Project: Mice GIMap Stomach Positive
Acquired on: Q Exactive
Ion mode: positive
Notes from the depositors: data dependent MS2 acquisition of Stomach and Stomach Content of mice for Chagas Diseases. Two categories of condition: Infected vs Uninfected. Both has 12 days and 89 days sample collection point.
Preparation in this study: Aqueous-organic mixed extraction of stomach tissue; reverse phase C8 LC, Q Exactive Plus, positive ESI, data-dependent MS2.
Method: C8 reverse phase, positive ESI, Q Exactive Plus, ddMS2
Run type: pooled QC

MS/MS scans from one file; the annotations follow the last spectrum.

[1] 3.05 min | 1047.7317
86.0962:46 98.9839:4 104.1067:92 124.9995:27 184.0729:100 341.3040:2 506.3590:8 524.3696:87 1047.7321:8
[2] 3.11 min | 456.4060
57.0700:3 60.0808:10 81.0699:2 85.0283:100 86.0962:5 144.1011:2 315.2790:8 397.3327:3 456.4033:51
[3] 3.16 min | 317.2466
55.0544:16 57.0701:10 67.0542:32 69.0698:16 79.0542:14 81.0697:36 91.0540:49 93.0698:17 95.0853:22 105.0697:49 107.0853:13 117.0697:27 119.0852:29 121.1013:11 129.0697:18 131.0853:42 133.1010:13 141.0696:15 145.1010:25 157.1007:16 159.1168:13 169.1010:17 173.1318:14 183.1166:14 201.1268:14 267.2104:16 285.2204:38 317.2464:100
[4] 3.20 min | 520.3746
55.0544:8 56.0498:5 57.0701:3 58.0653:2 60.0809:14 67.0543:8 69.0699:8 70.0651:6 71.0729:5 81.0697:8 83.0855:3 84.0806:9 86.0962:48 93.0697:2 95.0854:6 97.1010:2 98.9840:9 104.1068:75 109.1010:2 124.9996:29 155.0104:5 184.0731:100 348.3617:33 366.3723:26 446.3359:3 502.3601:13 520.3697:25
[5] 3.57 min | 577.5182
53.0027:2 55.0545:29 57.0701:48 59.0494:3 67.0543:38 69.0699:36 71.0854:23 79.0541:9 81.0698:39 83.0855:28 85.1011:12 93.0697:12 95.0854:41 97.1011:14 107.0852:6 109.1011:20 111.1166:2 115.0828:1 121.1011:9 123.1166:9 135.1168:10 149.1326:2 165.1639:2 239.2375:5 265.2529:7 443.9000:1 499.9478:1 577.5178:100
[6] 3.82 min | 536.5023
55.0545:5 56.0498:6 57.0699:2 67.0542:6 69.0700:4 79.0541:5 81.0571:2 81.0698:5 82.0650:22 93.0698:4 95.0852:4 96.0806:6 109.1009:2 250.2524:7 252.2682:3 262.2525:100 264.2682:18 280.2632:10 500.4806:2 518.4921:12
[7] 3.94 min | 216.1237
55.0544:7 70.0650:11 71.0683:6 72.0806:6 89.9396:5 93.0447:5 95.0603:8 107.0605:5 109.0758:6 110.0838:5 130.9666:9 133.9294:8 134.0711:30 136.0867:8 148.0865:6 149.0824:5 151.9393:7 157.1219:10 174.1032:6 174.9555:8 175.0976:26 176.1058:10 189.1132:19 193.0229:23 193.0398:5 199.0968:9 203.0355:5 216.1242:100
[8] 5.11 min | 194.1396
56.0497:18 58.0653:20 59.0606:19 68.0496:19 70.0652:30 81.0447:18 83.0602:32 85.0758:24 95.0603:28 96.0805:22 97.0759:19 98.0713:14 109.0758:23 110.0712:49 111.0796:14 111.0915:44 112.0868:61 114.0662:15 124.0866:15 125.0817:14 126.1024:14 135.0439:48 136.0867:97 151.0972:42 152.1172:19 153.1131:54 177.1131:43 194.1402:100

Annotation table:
1 (1047.7317): The ion is C52H109N2O14P2+. Likely class: Glycerophospholipids.
Peak formulas, by exact mass: 1047.7321 C52H109N2O14P2+ (precursor); 506.3590 C26H53NO6P+; 184.0729 C5H15NO4P+; 124.9995 C2H6O4P+; 104.1067 C5H14NO+; 98.9839 H4O4P+; 86.0962 C5H12N+
2 (456.4060): The ion is C27H54NO4+. Likely class: Fatty Acyls.
Peak formulas, by exact mass: 456.4033 C27H54NO4+ (precursor); 86.0962 C5H12N+; 85.0283 C4H5O2+; 60.0808 C3H10N+
3 (317.2466): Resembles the [M+H-H2O]+ spectrum of FA 20:4;O (m/z 303.2319); the precursor differs by +CH2. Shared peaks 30, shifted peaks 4. That gives C21H33O2+. Suggests one more CH2 (methylated form or homolog). The formula is firmer than the structure.
Peak formulas, by exact mass: 317.2464 C21H33O2+ (precursor); 285.2204 C20H29O+ loss of CH4O; 201.1268 C14H17O+; 173.1318 C13H17+; 159.1168 C12H15+; 157.1007 C12H13+; 145.1010 C11H13+; 133.1010 C10H13+; 131.0853 C10H11+; 129.0697 C10H9+; 121.1013 C9H13+; 119.0852 C9H11+; 117.0697 C9H9+; 107.0853 C8H11+; 105.0697 C8H9+; 95.0853 C7H11+; 93.0698 C7H9+; 91.0540 C7H7+; 81.0697 C6H9+; 79.0542 C6H7+; 69.0698 C5H9+; 67.0542 C5H7+; 57.0701 C4H9+; 55.0544 C4H7+
4 (520.3746): The ion is C27H55NO6P+. Likely class: Glycerophospholipids.
Peak formulas, by exact mass: 520.3697 C27H55NO6P+ (precursor); 366.3723 C24H48NO+; 348.3617 C24H46N+; 184.0731 C5H15NO4P+; 155.0104 C3H8O5P+; 124.9996 C2H6O4P+; 104.1068 C5H14NO+; 98.9840 H4O4P+; 95.0854 C7H11+; 86.0962 C5H12N+; 84.0806 C5H10N+; 81.0697 C6H9+; 70.0651 C4H8N+; 69.0699 C5H9+; 67.0543 C5H7+; 60.0809 C3H10N+; 56.0498 C3H6N+; 55.0544 C4H7+
5 (577.5182): Tentative composition C37H69O4+.
Peak formulas, by exact mass: 577.5178 C37H69O4+ (precursor); 265.2529 C18H33O+; 165.1639 C12H21+; 149.1326 C11H17+; 135.1168 C10H15+; 123.1166 C9H15+; 121.1011 C9H13+; 109.1011 C8H13+; 107.0852 C8H11+; 97.1011 C7H13+; 95.0854 C7H11+; 93.0697 C7H9+; 85.1011 C6H13+; 83.0855 C6H11+; 81.0698 C6H9+; 79.0541 C6H7+; 71.0854 C5H11+; 69.0699 C5H9+; 67.0543 C5H7+; 59.0494 C3H7O+; 57.0701 C4H9+; 55.0545 C4H7+
6 (536.5023): C34H66NO3+; most likely C34H65NO3 as [M+H]+. No structure assigned. Likely class: Sphingolipids.
Peak formulas, by exact mass: 518.4921 C34H64NO2+ loss of H2O; 280.2632 C18H34NO+; 264.2682 C18H34N+; 262.2525 C18H32N+; 250.2524 C17H32N+; 96.0806 C6H10N+; 93.0698 C7H9+; 82.0650 C5H8N+; 81.0698 C6H9+; 79.0541 C6H7+; 67.0542 C5H7+; 56.0498 C3H6N+; 55.0545 C4H7+
7 (216.1237): The ion is C11H14N5+. Another ion of the same compound would help confirm this.
Peak formulas, by exact mass: 216.1242 C11H14N5+ (precursor); 199.0968 C11H11N4+ loss of NH3; 189.1132 C10H13N4+ loss of HCN; 176.1058 C9H12N4+•; 175.0976 C9H11N4+ loss of C2H3N; 174.1032 C10H12N3+ loss of CH2N2; 149.0824 C7H9N4+ loss of C4H5N; 148.0865 C8H10N3+ loss of C3H4N2; 136.0867 C7H10N3+ loss of C4H4N2; 134.0711 C7H8N3+ loss of C4H6N2; 109.0758 C6H9N2+; 107.0605 C6H7N2+; 95.0603 C5H7N2+; 93.0447 C5H5N2+; 72.0806 C4H10N+; 70.0650 C4H8N+; 55.0544 C4H7+
8 (194.1396): Tentative composition C9H16N5+.
Peak formulas, by exact mass: 194.1402 C9H16N5+ (precursor); 153.1131 C7H13N4+ loss of C2H3N; 152.1172 C8H14N3+ loss of CH2N2; 151.0972 C7H11N4+ loss of C2H5N; 136.0867 C7H10N3+ loss of C2H6N2; 126.1024 C6H12N3+ loss of C3H4N2; 125.0817 C5H9N4+ loss of C4H7N; 124.0866 C6H10N3+ loss of C3H6N2; 112.0868 C5H10N3+ loss of C4H6N2; 111.0915 C6H11N2+ loss of C3H5N3; 110.0712 C5H8N3+ loss of C4H8N2; 109.0758 C6H9N2+ loss of C3H7N3; 98.0713 C4H8N3+ loss of C5H8N2; 97.0759 C5H9N2+ loss of C4H7N3; 96.0805 C6H10N+ loss of C3H6N4; 95.0603 C5H7N2+ loss of C4H9N3; 85.0758 C4H9N2+; 83.0602 C4H7N2+; 81.0447 C4H5N2+; 70.0652 C4H8N+; 68.0496 C4H6N+; 59.0606 C2H7N2+; 58.0653 C3H8N+; 56.0497 C3H6N+
